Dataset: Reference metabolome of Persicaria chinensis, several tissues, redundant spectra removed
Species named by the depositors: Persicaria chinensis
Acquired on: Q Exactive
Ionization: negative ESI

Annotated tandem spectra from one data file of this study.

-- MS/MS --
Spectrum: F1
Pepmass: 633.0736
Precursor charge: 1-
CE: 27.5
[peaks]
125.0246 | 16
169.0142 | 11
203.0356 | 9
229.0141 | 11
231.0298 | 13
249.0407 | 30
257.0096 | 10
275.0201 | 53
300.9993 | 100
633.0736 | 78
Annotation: C27H21O18-; most likely C27H22O18 as [M-H]-. No structure assigned. Class: Tannins. (p = 0.98).
Peak formulas, by exact mass: 633.0736 C27H21O18- precursor | 275.0201 C13H7O7- | 249.0407 C12H9O6- | 231.0298 C12H7O5- | 203.0356 C11H7O4- | 169.0142 C7H5O5- | 125.0246 C6H5O3-

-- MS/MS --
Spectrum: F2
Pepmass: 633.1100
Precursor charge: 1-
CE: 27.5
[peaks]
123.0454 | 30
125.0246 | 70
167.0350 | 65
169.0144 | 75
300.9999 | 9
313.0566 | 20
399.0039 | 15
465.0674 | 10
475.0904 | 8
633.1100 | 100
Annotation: C28H25O17-; most likely C28H26O17 as [M-H]-. No structure assigned. Class: Organooxygen compounds. (p = 0.98).
Peak formulas, by exact mass: 633.1100 C28H25O17- precursor | 475.0904 C22H19O12- | 465.0674 C20H17O13- | 313.0566 C13H13O9- | 169.0144 C7H5O5- | 167.0350 C8H7O4- | 125.0246 C6H5O3- | 123.0454 C7H7O2-
Possible structures for C28H26O17 [M-H]- (probability): CC(=O)c1c(O)cc(O)cc1OC1OC(COC(=O)c2cc(O)c(O)c(O)c2)C(O)C(O)C1OC(=O)c1cc(O)c(O)c(O)c1 (in silico): 0.07 | CC(=O)c1c(O)cc(OC2OC(COC(=O)c3cc(O)c(O)c(O)c3)C(O)C(O)C2OC(=O)c2cc(O)c(O)c(O)c2)cc1O (in silico): 0.03 | something else: 0.90

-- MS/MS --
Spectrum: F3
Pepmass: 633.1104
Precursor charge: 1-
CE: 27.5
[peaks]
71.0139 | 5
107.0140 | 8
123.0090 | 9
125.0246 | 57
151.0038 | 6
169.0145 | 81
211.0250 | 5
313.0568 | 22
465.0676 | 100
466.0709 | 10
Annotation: C28H25O17-; most likely C28H26O17 as [M-H]-. No structure assigned. Class: Organooxygen compounds. (p = 0.97).
Peak formulas, by exact mass: 465.0676 C20H17O13- | 313.0568 C13H13O9- | 211.0250 C9H7O6- | 169.0145 C7H5O5- | 125.0246 C6H5O3- | 71.0139 C3H3O2-
Possible structures for C28H26O17 [M-H]- (probability): CC(=O)c1c(O)cc(O)cc1OC1OC(COC(=O)c2cc(O)c(O)c(O)c2)C(O)C(O)C1OC(=O)c1cc(O)c(O)c(O)c1 (in silico): 0.07 | CC(=O)c1c(O)cc(OC2OC(COC(=O)c3cc(O)c(O)c(O)c3)C(O)C(O)C2OC(=O)c2cc(O)c(O)c(O)c2)cc1O (in silico): 0.03 | something else: 0.90

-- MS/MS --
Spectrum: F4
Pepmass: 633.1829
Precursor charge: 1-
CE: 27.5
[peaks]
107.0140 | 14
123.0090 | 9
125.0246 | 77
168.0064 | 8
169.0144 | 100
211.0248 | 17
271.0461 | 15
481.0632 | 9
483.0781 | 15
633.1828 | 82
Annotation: C30H33O15-; most likely C30H34O15 as [M-H]-. No structure assigned. (p = 0.96).
Peak formulas, by exact mass: 633.1828 C30H33O15- precursor | 483.0781 C20H19O14- | 481.0632 C20H17O14- | 271.0461 C11H11O8- | 211.0248 C9H7O6- | 169.0144 C7H5O5- | 125.0246 C6H5O3-

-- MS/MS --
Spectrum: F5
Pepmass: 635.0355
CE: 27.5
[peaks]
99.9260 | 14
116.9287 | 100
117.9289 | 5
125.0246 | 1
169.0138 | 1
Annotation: Unknown.

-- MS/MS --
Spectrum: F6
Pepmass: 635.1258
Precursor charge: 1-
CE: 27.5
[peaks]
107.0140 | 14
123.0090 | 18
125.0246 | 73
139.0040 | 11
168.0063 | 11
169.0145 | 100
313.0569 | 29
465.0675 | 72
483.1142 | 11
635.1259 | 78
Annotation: C28H27O17-; most likely C28H28O17 as [M-H]-. No structure assigned. Class: Organooxygen compounds. (p = 1.00).
Peak formulas, by exact mass: 635.1259 C28H27O17- precursor | 483.1142 C21H23O13- | 465.0675 C20H17O13- | 313.0569 C13H13O9- | 169.0145 C7H5O5- | 168.0063 C7H4O5-• | 125.0246 C6H5O3-

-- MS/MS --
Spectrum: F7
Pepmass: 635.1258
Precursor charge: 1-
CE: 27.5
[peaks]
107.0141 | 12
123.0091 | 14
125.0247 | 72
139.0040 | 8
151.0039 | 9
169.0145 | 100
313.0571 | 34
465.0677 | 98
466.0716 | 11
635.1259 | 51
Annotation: C28H27O17-; most likely C28H28O17 as [M-H]-. No structure assigned. Class: Organooxygen compounds. (p = 0.99).
Peak formulas, by exact mass: 635.1259 C28H27O17- precursor | 465.0677 C20H17O13- | 313.0571 C13H13O9- | 169.0145 C7H5O5- | 125.0247 C6H5O3-

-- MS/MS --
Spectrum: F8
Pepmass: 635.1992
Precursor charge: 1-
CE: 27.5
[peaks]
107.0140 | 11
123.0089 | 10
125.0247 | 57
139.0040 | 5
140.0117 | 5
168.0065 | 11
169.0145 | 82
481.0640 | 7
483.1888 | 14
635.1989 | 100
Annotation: C30H35O15-; most likely C30H36O15 as [M-H]-. No structure assigned. (p = 0.92).
Peak formulas, by exact mass: 635.1989 C30H35O15- precursor | 483.1888 C23H31O11- | 481.0640 C20H17O14- | 169.0145 C7H5O5- | 168.0065 C7H4O5-• | 125.0247 C6H5O3-
Possible structures for C30H36O15 [M-H]- (probability): CC(C)(O)C1CC=C(COC2OC(COC(=O)c3cc(O)c(O)c(O)c3)C(OC(=O)c3cc(O)c(O)c(O)c3)C(O)C2O)CC1: 0.11 | something else: 0.89

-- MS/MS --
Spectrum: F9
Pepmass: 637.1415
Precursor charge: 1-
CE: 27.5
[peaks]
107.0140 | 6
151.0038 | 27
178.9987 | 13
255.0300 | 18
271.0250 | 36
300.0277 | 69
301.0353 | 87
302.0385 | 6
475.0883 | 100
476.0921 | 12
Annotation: C28H29O17-; most likely C28H30O17 as [M-H]-. No structure assigned. Class: Flavonoids. (p = 0.99).
Peak formulas, by exact mass: 475.0883 C22H19O12- | 301.0353 C15H9O7- | 300.0277 C15H8O7-•

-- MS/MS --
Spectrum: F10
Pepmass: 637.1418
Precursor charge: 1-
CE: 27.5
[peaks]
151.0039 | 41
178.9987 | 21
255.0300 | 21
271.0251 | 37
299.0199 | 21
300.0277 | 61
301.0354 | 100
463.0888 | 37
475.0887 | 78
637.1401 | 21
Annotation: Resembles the [M-H]- spectrum of Quercetin-3,4'-O-di-beta-glucoside (O=c1c(OC2OC(CO)C(O)C(O)C2O)c(-c2ccc(OC3OC(CO)C(O)C(O)C3O)c(O)c2)oc2cc(O)cc(O)c12, m/z 625.1410); the precursor differs by +C. That gives C28H30O17 ([M-H]-). Treat the relationship as a lead only.
Peak formulas, by exact mass: 637.1401 C28H29O17- precursor | 301.0354 C15H9O7- | 300.0277 C15H8O7-•

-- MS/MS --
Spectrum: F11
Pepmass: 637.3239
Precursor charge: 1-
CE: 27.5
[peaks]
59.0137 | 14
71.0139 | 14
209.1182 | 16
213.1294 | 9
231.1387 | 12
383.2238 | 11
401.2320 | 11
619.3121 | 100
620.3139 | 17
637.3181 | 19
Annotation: Best ion formula, uncertain: C33H49O12-. (p = 0.56).
Peak formulas, by exact mass: 637.3181 C33H49O12- precursor | 619.3121 C33H47O11- (loss of H2O) | 383.2238 C24H31O4- | 231.1387 C15H19O2- | 213.1294 C15H17O- | 209.1182 C12H17O3- | 71.0139 C3H3O2- | 59.0137 C2H3O2-

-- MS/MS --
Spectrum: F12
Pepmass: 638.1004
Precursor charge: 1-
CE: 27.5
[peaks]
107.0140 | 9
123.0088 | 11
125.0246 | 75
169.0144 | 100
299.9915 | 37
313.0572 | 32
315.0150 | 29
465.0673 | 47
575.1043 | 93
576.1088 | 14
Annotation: Formula C26H25NO18 ([M-H]-), rings plus double bonds: 15. No structure assigned.
Peak formulas, by exact mass: 465.0673 C20H17O13- | 313.0572 C13H13O9- | 169.0144 C7H5O5- | 125.0246 C6H5O3-

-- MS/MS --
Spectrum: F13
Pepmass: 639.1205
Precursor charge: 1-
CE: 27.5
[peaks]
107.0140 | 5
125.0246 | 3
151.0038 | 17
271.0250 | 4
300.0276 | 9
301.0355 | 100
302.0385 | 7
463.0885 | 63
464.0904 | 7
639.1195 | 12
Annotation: C27H27O18-; most likely C27H28O18 as [M-H]-. No structure assigned. Class: Flavonoids. (p = 0.99).
Peak formulas, by exact mass: 639.1195 C27H27O18- precursor | 463.0885 C21H19O12- | 301.0355 C15H9O7-
Possible structures for C27H28O18 [M-H]- (probability): O=C(O)C1OC(Oc2cc(-c3oc4cc(OC5OC(CO)C(O)C(O)C5O)cc(O)c4c(=O)c3O)ccc2O)C(O)C(O)C1O: 0.13 | something else: 0.87

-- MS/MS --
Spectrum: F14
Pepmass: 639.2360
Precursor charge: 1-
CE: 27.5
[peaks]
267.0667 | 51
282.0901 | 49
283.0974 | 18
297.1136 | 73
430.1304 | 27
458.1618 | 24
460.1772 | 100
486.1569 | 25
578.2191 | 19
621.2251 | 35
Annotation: C36H35N2O9-; most likely C36H36N2O9 as [M-H]-. No structure assigned. (p = 1.00).
Peak formulas, by exact mass: 621.2251 C36H33N2O8- (loss of H2O) | 578.2191 C35H32NO7- (loss of CH3NO2) | 486.1569 C28H24NO7- | 460.1772 C27H26NO6- | 458.1618 C27H24NO6- | 430.1304 C25H20NO6- | 297.1136 C18H17O4- | 283.0974 C17H15O4- | 282.0901 C17H14O4-• | 267.0667 C16H11O4-

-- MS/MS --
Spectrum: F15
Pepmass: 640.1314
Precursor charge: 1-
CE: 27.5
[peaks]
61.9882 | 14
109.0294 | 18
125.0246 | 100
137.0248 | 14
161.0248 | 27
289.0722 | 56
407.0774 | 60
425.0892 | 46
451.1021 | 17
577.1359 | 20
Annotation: Best ion formula, uncertain: C30H26NO15-. (p = 0.77).
Peak formulas, by exact mass: 425.0892 C22H17O9- | 407.0774 C22H15O8- | 289.0722 C15H13O6- | 161.0248 C9H5O3- | 137.0248 C7H5O3- | 125.0246 C6H5O3- | 109.0294 C6H5O2-

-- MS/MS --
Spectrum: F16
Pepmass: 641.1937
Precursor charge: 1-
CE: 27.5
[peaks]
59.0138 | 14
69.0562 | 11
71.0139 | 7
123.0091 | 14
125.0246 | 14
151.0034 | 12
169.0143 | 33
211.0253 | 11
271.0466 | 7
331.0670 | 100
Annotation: Formula only (level 4): ion C25H37O19-; adduct uncertain.
Peak formulas, by exact mass: 331.0670 C13H15O10- | 271.0466 C11H11O8- | 211.0253 C9H7O6- | 169.0143 C7H5O5- | 125.0246 C6H5O3- | 71.0139 C3H3O2- | 59.0138 C2H3O2-

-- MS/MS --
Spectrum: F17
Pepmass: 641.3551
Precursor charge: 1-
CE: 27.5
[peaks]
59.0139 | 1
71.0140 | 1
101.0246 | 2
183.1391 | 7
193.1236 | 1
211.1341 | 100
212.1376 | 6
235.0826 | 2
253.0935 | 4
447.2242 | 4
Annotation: The ion is best explained as C33H53O12-.
Peak formulas, by exact mass: 447.2242 C21H35O10- | 211.1341 C12H19O3- | 183.1391 C11H19O2-

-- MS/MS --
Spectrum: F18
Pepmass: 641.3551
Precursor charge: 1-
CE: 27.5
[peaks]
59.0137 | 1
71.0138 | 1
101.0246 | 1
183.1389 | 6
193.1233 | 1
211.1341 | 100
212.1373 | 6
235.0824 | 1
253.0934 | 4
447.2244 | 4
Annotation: Level 4: C33H53O12-.
Peak formulas, by exact mass: 447.2244 C21H35O10- | 253.0934 C9H17O8- | 211.1341 C12H19O3- | 183.1389 C11H19O2-

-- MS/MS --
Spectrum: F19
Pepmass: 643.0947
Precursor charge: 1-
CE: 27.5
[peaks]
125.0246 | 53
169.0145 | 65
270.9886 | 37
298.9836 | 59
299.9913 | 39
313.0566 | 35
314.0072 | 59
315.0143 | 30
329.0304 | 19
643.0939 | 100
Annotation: The ion is C29H23O17-. Class: Tannins. (p = 1.00).
Peak formulas, by exact mass: 643.0939 C29H23O17- precursor | 329.0304 C16H9O8- | 313.0566 C13H13O9- | 169.0145 C7H5O5- | 125.0246 C6H5O3-

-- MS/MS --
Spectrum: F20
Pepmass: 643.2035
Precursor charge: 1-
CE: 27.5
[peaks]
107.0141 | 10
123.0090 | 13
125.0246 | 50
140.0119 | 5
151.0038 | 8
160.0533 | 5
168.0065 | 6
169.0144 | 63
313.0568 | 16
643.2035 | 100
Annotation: C32H35O14-; most likely C32H36O14 as [M-H]-. No structure assigned. (p = 0.99).
Peak formulas, by exact mass: 643.2035 C32H35O14- precursor | 313.0568 C13H13O9- | 169.0144 C7H5O5- | 125.0246 C6H5O3-
